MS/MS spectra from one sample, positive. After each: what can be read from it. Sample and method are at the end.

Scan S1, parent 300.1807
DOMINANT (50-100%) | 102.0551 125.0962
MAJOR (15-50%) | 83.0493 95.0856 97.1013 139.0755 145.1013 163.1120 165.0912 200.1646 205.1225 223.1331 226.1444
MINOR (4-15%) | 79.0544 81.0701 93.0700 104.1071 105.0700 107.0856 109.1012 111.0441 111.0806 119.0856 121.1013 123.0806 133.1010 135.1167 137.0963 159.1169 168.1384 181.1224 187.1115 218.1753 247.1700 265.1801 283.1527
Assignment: The ion is C15H26NO5+. Confidence 1.00. Retention 502 s.
Annotated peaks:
  226.1444 C12H20NO3+ (C3H6O2 lost)
  223.1331 C13H19O3+ (C2H7NO2 lost)
  218.1753 C11H24NO3+ (C4H2O2 lost)
  205.1225 C13H17O2+ (C2H9NO3 lost)
  200.1646 C11H22NO2+
  187.1115 C13H15O+
  181.1224 C11H17O2+
  168.1384 C10H18NO+
  165.0912 C10H13O2+
  163.1120 C11H15O+
  159.1169 C12H15+
  145.1013 C11H13+
  139.0755 C8H11O2+
  137.0963 C9H13O+
  135.1167 C10H15+
  133.1010 C10H13+
  125.0962 C8H13O+
  123.0806 C8H11O+
  121.1013 C9H13+
  119.0856 C9H11+
  111.0806 C7H11O+
  111.0441 C6H7O2+
  109.1012 C8H13+
  107.0856 C8H11+
  105.0700 C8H9+
  97.1013 C7H13+
  95.0856 C7H11+
  93.0700 C7H9+
  83.0493 C5H7O+
  81.0701 C6H9+
  79.0544 C6H7+

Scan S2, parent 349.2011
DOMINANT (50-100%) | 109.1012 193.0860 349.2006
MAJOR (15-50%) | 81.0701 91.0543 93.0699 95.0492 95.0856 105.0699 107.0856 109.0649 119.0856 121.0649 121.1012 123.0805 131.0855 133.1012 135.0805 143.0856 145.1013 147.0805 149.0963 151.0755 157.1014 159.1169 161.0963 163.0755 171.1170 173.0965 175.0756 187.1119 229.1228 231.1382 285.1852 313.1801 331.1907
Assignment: C20H29O5+; most likely C20H28O5 as [M+H]+. No structure assigned. Confidence 0.89. Retention 508 s.
Annotated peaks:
  349.2006 C20H29O5+ (precursor)
  331.1907 C20H27O4+ (H2O lost)
  313.1801 C20H25O3+ (2 H2O lost)
  285.1852 C19H25O2+ (CH2O2 + H2O lost)
  231.1382 C15H19O2+
  229.1228 C15H17O2+
  193.0860 C11H13O3+
  187.1119 C13H15O+
  175.0756 C11H11O2+
  173.0965 C12H13O+
  171.1170 C13H15+
  163.0755 C10H11O2+
  161.0963 C11H13O+
  159.1169 C12H15+
  157.1014 C12H13+
  151.0755 C9H11O2+
  149.0963 C10H13O+
  147.0805 C10H11O+
  145.1013 C11H13+
  143.0856 C11H11+
  135.0805 C9H11O+
  133.1012 C10H13+
  131.0855 C10H11+
  123.0805 C8H11O+
  121.1012 C9H13+
  121.0649 C8H9O+
  119.0856 C9H11+
  109.1012 C8H13+
  109.0649 C7H9O+
  107.0856 C8H11+
  105.0699 C8H9+
  95.0856 C7H11+
  95.0492 C6H7O+
  93.0699 C7H9+
  91.0543 C7H7+
  81.0701 C6H9+

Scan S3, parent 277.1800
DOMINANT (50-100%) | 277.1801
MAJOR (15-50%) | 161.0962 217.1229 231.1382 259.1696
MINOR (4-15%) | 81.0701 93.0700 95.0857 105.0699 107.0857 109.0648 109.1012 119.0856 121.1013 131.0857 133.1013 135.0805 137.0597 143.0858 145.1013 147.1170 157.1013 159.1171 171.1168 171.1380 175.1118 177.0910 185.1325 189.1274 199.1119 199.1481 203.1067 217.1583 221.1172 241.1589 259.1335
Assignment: The ion is C17H25O3+. Confidence 0.99. Retention 511 s.
Annotated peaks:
  277.1801 C17H25O3+ (precursor)
  259.1696 C17H23O2+ (H2O lost)
  241.1589 C17H21O+ (2 H2O lost)
  231.1382 C15H19O2+ (C2H6O lost)
  221.1172 C13H17O3+ (C4H8 lost)
  217.1583 C15H21O+ (C2H4O2 lost)
  217.1229 C14H17O2+ (C3H8O lost)
  203.1067 C13H15O2+ (C4H10O lost)
  199.1481 C15H19+ (C2H6O3 lost)
  199.1119 C14H15O+ (C3H10O2 lost)
  189.1274 C13H17O+ (C4H8O2 lost)
  185.1325 C14H17+ (C3H8O3 lost)
  177.0910 C11H13O2+
  175.1118 C12H15O+
  171.1380 C10H19O2+
  171.1168 C13H15+
  161.0962 C11H13O+
  159.1171 C12H15+
  157.1013 C12H13+
  147.1170 C11H15+
  145.1013 C11H13+
  143.0858 C11H11+
  137.0597 C8H9O2+
  135.0805 C9H11O+
  133.1013 C10H13+
  131.0857 C10H11+
  121.1013 C9H13+
  119.0856 C9H11+
  109.1012 C8H13+
  109.0648 C7H9O+
  107.0857 C8H11+
  105.0699 C8H9+
  95.0857 C7H11+
  93.0700 C7H9+
  81.0701 C6H9+

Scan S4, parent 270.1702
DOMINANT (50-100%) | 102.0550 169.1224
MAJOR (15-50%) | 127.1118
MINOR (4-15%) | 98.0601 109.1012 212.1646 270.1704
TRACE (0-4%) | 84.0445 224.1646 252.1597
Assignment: C14H24NO4+; most likely C14H23NO4 as [M+H]+. No structure assigned. Class: Carboxylic acids and derivatives. Confidence 0.91. Retention 506 s.
Annotated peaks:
  270.1704 C14H24NO4+ (precursor)
  212.1646 C12H22NO2+ (C2H2O2 lost)
  169.1224 C10H17O2+
  127.1118 C8H15O+
  109.1012 C8H13+
  102.0550 C4H8NO2+
  98.0601 C5H8NO+

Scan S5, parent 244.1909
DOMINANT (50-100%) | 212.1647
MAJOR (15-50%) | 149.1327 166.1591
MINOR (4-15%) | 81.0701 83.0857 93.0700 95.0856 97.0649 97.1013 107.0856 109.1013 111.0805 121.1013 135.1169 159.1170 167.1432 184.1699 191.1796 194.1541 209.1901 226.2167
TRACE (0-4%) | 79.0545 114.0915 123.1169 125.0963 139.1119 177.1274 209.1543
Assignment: C13H26NO3+; most likely C13H25NO3 as [M+H]+. No structure assigned. Class: Fatty Acyls. Confidence 0.99. Retention 503 s.
Annotated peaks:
  212.1647 C12H22NO2+ (CH4O lost)
  194.1541 C12H20NO+ (CH6O2 lost)
  184.1699 C11H22NO+ (C2H4O2 lost)
  167.1432 C11H19O+ (C2H7NO2 lost)
  166.1591 C11H20N+ (C2H6O3 lost)
  159.1170 C12H15+ (CH11NO3 lost)
  149.1327 C11H17+ (C2H9NO3 lost)
  135.1169 C10H15+
  121.1013 C9H13+
  111.0805 C7H11O+
  109.1013 C8H13+
  107.0856 C8H11+
  97.1013 C7H13+
  97.0649 C6H9O+
  95.0856 C7H11+
  93.0700 C7H9+
  83.0857 C6H11+
  81.0701 C6H9+

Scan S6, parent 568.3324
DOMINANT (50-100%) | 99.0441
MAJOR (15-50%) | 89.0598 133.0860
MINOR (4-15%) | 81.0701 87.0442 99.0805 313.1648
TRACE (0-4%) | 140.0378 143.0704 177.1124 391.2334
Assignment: C26H50NO12+; most likely C26H46O12 as [M+NH4]+. No structure assigned. Class: Carboxylic acids and derivatives. Confidence 0.94. Retention 512 s.
Annotated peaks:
  133.0860 C6H13O3+
  99.0805 C6H11O+
  99.0441 C5H7O2+
  89.0598 C4H9O2+
  87.0442 C4H7O2+
  81.0701 C6H9+

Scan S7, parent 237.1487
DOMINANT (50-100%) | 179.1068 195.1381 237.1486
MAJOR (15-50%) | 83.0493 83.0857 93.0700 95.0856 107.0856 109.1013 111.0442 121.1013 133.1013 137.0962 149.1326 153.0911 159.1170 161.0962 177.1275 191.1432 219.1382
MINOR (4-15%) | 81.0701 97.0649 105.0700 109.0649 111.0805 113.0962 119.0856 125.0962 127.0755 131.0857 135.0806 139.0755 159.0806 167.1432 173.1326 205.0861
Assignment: C14H21O3+; most likely C14H20O3 as [M+H]+. No structure assigned. Confidence 0.78. Retention 503 s.
Annotated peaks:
  237.1486 C14H21O3+ (precursor)
  219.1382 C14H19O2+ (H2O lost)
  195.1381 C12H19O2+ (C2H2O lost)
  191.1432 C13H19O+ (CH2O2 lost)
  179.1068 C11H15O2+ (C3H6O lost)
  177.1275 C12H17O+ (C2H4O2 lost)
  173.1326 C13H17+ (CH2O2 + H2O lost)
  167.1432 C11H19O+ (C3H2O2 lost)
  161.0962 C11H13O+ (C3H8O2 lost)
  159.1170 C12H15+ (C2H6O3 lost)
  159.0806 C11H11O+ (C3H10O2 lost)
  153.0911 C9H13O2+ (C5H8O lost)
  149.1326 C11H17+ (C3H4O3 lost)
  139.0755 C8H11O2+ (C6H10O lost)
  137.0962 C9H13O+
  135.0806 C9H11O+
  133.1013 C10H13+
  131.0857 C10H11+
  127.0755 C7H11O2+
  125.0962 C8H13O+
  121.1013 C9H13+
  119.0856 C9H11+
  113.0962 C7H13O+
  111.0805 C7H11O+
  111.0442 C6H7O2+
  109.1013 C8H13+
  109.0649 C7H9O+
  107.0856 C8H11+
  105.0700 C8H9+
  97.0649 C6H9O+
  95.0856 C7H11+
  93.0700 C7H9+
  83.0857 C6H11+
  83.0493 C5H7O+
  81.0701 C6H9+

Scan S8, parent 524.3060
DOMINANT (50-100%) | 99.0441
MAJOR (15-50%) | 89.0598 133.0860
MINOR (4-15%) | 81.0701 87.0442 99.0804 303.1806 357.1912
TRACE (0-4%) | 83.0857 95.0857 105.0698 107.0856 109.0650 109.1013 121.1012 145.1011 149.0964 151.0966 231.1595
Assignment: C24H46NO11+; most likely C24H42O11 as [M+NH4]+. No structure assigned. Class: Organooxygen compounds. Confidence 0.97. Retention 504 s.
Annotated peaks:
  303.1806 C15H27O6+
  133.0860 C6H13O3+
  99.0804 C6H11O+
  99.0441 C5H7O2+
  89.0598 C4H9O2+
  87.0442 C4H7O2+
  81.0701 C6H9+

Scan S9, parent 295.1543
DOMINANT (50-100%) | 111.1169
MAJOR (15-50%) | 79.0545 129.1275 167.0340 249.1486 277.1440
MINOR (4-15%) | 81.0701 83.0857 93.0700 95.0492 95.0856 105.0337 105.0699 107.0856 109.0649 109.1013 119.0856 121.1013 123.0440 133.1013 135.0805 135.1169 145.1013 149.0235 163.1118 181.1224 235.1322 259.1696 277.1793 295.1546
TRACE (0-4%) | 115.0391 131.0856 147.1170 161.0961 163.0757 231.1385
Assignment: C16H23O5+; most likely C16H22O5 as [M+H]+. No structure assigned. Class: Benzene and substituted derivatives. Confidence 0.99. Retention 504 s.
Annotated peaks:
  295.1546 C16H23O5+ (precursor)
  277.1440 C16H21O4+ (H2O lost)
  249.1486 C15H21O3+ (CH2O2 lost)
  235.1322 C14H19O3+ (C2H4O2 lost)
  181.1224 C11H17O2+
  167.0340 C8H7O4+
  163.1118 C11H15O+
  149.0235 C8H5O3+
  145.1013 C11H13+
  135.1169 C10H15+
  135.0805 C9H11O+
  133.1013 C10H13+
  129.1275 C8H17O+
  123.0440 C7H7O2+
  121.1013 C9H13+
  119.0856 C9H11+
  111.1169 C8H15+
  109.1013 C8H13+
  109.0649 C7H9O+
  107.0856 C8H11+
  105.0699 C8H9+
  105.0337 C7H5O+
  95.0856 C7H11+
  95.0492 C6H7O+
  93.0700 C7H9+
  83.0857 C6H11+
  81.0701 C6H9+
  79.0545 C6H7+

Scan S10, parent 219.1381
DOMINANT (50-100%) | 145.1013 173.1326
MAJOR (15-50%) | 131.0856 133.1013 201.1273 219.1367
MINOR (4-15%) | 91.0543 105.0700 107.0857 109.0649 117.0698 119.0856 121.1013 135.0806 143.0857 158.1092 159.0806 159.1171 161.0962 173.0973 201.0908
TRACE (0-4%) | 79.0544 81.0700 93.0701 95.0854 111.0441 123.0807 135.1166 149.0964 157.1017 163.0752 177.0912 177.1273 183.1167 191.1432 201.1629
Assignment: The ion is C14H19O2+. Confidence 1.00. Retention 510 s.
Annotated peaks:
  219.1367 C14H19O2+ (precursor)
  201.1273 C14H17O+ (H2O lost)
  173.1326 C13H17+ (CH2O2 lost)
  161.0962 C11H13O+ (C3H6O lost)
  159.1171 C12H15+ (C2H4O2 lost)
  159.0806 C11H11O+ (C3H8O lost)
  145.1013 C11H13+ (C3H6O2 lost)
  143.0857 C11H11+ (C3H8O2 lost)
  135.0806 C9H11O+ (C5H8O lost)
  133.1013 C10H13+ (C4H6O2 lost)
  131.0856 C10H11+ (C4H8O2 lost)
  121.1013 C9H13+ (C5H6O2 lost)
  119.0856 C9H11+
  117.0698 C9H9+
  109.0649 C7H9O+
  107.0857 C8H11+
  105.0700 C8H9+
  91.0543 C7H7+

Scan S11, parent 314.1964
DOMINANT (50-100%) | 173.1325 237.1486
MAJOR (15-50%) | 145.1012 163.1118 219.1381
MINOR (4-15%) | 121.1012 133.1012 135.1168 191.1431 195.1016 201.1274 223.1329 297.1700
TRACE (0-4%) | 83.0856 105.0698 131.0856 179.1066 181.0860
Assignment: The ion is C16H28NO5+. Confidence 1.00. Retention 508 s.
Annotated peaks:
  297.1700 C16H25O5+ (NH3 lost)
  237.1486 C14H21O3+ (C2H7NO2 lost)
  223.1329 C13H19O3+ (C3H9NO2 lost)
  219.1381 C14H19O2+ (C2H9NO3 lost)
  201.1274 C14H17O+
  195.1016 C11H15O3+
  191.1431 C13H19O+
  173.1325 C13H17+
  163.1118 C11H15O+
  145.1012 C11H13+
  135.1168 C10H15+
  133.1012 C10H13+
  121.1012 C9H13+

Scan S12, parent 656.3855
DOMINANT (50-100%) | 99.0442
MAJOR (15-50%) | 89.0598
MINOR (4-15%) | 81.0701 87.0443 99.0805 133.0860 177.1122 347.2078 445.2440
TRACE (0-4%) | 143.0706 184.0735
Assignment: C30H58NO14+; most likely C30H54O14 as [M+NH4]+. No structure assigned. Class: Carboxylic acids and derivatives. Confidence 0.98. Retention 508 s.
Annotated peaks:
  177.1122 C8H17O4+
  133.0860 C6H13O3+
  99.0805 C6H11O+
  99.0442 C5H7O2+
  89.0598 C4H9O2+
  87.0443 C4H7O2+
  81.0701 C6H9+

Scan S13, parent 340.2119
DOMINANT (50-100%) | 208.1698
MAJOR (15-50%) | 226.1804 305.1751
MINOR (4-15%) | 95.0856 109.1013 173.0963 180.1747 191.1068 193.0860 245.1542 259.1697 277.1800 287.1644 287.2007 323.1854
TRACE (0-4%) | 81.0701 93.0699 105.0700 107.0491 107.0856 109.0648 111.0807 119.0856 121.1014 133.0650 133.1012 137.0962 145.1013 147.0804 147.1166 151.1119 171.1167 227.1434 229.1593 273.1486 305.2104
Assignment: The ion is C18H30NO5+. Confidence 0.97. Retention 512 s.
Annotated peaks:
  323.1854 C18H27O5+ (NH3 lost)
  305.1751 C18H25O4+ (H2O + NH3 lost)
  287.1644 C18H23O3+ (2 H2O + NH3 lost)
  277.1800 C17H25O3+ (CH5NO2 lost)
  259.1697 C17H23O2+ (CH7NO3 lost)
  245.1542 C16H21O2+ (C2H9NO3 lost)
  226.1804 C13H24NO2+
  208.1698 C13H22NO+
  193.0860 C11H13O3+
  191.1068 C12H15O2+
  180.1747 C12H22N+
  173.0963 C12H13O+
  109.1013 C8H13+
  95.0856 C7H11+

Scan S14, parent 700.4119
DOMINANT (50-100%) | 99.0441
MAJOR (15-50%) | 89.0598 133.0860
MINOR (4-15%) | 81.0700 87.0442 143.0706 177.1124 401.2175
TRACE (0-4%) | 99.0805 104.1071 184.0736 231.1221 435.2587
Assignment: C32H62NO15+; most likely C32H58O15 as [M+NH4]+. No structure assigned. Class: Carboxylic acids and derivatives. Confidence 0.99. Retention 514 s.
Annotated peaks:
  177.1124 C8H17O4+
  143.0706 C7H11O3+
  133.0860 C6H13O3+
  99.0441 C5H7O2+
  89.0598 C4H9O2+
  87.0442 C4H7O2+
  81.0700 C6H9+

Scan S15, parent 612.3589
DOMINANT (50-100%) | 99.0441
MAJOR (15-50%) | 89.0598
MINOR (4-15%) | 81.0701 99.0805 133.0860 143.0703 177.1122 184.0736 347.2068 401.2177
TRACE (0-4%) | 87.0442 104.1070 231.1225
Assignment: C28H54NO13+; most likely C28H50O13 as [M+NH4]+. No structure assigned. Class: Carboxylic acids and derivatives. Confidence 0.97. Retention 507 s.
Annotated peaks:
  347.2068 C17H31O7+
  177.1122 C8H17O4+
  143.0703 C7H11O3+
  133.0860 C6H13O3+
  99.0805 C6H11O+
  99.0441 C5H7O2+
  89.0598 C4H9O2+
  81.0701 C6H9+

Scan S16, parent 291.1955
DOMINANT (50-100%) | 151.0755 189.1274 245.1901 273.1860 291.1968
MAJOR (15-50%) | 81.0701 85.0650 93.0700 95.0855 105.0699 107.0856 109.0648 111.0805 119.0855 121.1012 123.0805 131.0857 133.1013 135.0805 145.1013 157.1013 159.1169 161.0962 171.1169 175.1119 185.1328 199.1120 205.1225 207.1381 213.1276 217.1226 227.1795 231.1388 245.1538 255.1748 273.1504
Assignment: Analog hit: parthenolide | C=C1C(=O)OC2C1CCC(C)=CCCC1(C)OC21 | [M+H]+ | delta +42.0470 | +C3H6. (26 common, 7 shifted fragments) So [M+H]+ of C18H26O3. Treat the relationship as a lead only. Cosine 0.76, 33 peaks. Retention 514 s.
Annotated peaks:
  291.1968 C18H27O3+ (precursor)
  273.1860 C18H25O2+ (H2O lost)
  255.1748 C18H23O+ (2 H2O lost)
  245.1901 C17H25O+ (CH2O2 lost)
  245.1538 C16H21O2+ (C2H6O lost)
  231.1388 C15H19O2+ (C3H8O lost)
  227.1795 C17H23+ (CH2O2 + H2O lost)
  217.1226 C14H17O2+ (C4H10O lost)
  213.1276 C15H17O+ (C3H10O2 lost)
  189.1274 C13H17O+
  185.1328 C14H17+
  175.1119 C12H15O+
  171.1169 C13H15+
  161.0962 C11H13O+
  159.1169 C12H15+
  157.1013 C12H13+
  151.0755 C9H11O2+
  145.1013 C11H13+
  133.1013 C10H13+
  131.0857 C10H11+
  123.0805 C8H11O+
  121.1012 C9H13+
  119.0855 C9H11+
  109.0648 C7H9O+
  107.0856 C8H11+
  105.0699 C8H9+
  95.0855 C7H11+
  93.0700 C7H9+
  81.0701 C6H9+

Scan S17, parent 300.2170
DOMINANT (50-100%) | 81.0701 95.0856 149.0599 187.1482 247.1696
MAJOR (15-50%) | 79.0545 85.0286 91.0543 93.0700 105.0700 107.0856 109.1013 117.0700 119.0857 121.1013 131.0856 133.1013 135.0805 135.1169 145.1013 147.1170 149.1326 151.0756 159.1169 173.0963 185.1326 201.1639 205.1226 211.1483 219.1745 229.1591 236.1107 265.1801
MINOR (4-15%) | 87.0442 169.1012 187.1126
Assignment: Ion formula probably C16H30NO4+. Confidence 0.87. Retention 512 s.
Annotated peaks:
  265.1801 C16H25O3+ (H2O + NH3 lost)
  247.1696 C16H23O2+ (2 H2O + NH3 lost)
  229.1591 C16H21O+ (H9NO3 lost)
  219.1745 C15H23O+ (CH7NO3 lost)
  211.1483 C16H19+ (H11NO4 lost)
  205.1226 C13H17O2+ (C3H13NO2 lost)
  201.1639 C15H21+ (CH9NO4 lost)
  187.1482 C14H19+
  187.1126 C13H15O+
  185.1326 C14H17+
  169.1012 C13H13+
  159.1169 C12H15+
  151.0756 C9H11O2+
  149.1326 C11H17+
  149.0599 C9H9O2+
  147.1170 C11H15+
  145.1013 C11H13+
  135.1169 C10H15+
  135.0805 C9H11O+
  133.1013 C10H13+
  131.0856 C10H11+
  121.1013 C9H13+
  119.0857 C9H11+
  117.0700 C9H9+
  109.1013 C8H13+
  107.0856 C8H11+
  105.0700 C8H9+
  95.0856 C7H11+
  93.0700 C7H9+
  91.0543 C7H7+
  87.0442 C4H7O2+
  85.0286 C4H5O2+
  81.0701 C6H9+
  79.0545 C6H7+

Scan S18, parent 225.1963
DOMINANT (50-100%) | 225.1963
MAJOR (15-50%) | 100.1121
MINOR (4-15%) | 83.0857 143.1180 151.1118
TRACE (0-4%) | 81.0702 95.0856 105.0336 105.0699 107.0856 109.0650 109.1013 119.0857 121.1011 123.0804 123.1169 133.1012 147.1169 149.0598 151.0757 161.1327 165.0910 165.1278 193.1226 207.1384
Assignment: C13H24N2O, seen as [M+H]+; assigned to Dicyclohexylurea, O=C(NC1CCCCC1)NC1CCCCC1. Class: Organic carbonic acids and derivatives. Confidence 0.92. Retention 516 s.
Structure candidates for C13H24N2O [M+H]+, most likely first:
  0.92 Dicyclohexylurea, O=C(NC1CCCCC1)NC1CCCCC1
  0.08 not listed
Annotated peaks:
  225.1963 C13H25N2O+ (precursor)
  165.1278 C11H17O+ (C2H8N2 lost)
  151.1118 C10H15O+ (C3H10N2 lost)
  143.1180 C7H15N2O+ from *NC(=O)NC1CCCCC1
  109.1013 C8H13+
  105.0336 C7H5O+
  100.1121 C6H14N+ from *NC1CCCCC1
  83.0857 C6H11+ from *C1CCCCC1

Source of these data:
Source given for the study: environmental samples
Mass spectrometer: Q Exactive
Study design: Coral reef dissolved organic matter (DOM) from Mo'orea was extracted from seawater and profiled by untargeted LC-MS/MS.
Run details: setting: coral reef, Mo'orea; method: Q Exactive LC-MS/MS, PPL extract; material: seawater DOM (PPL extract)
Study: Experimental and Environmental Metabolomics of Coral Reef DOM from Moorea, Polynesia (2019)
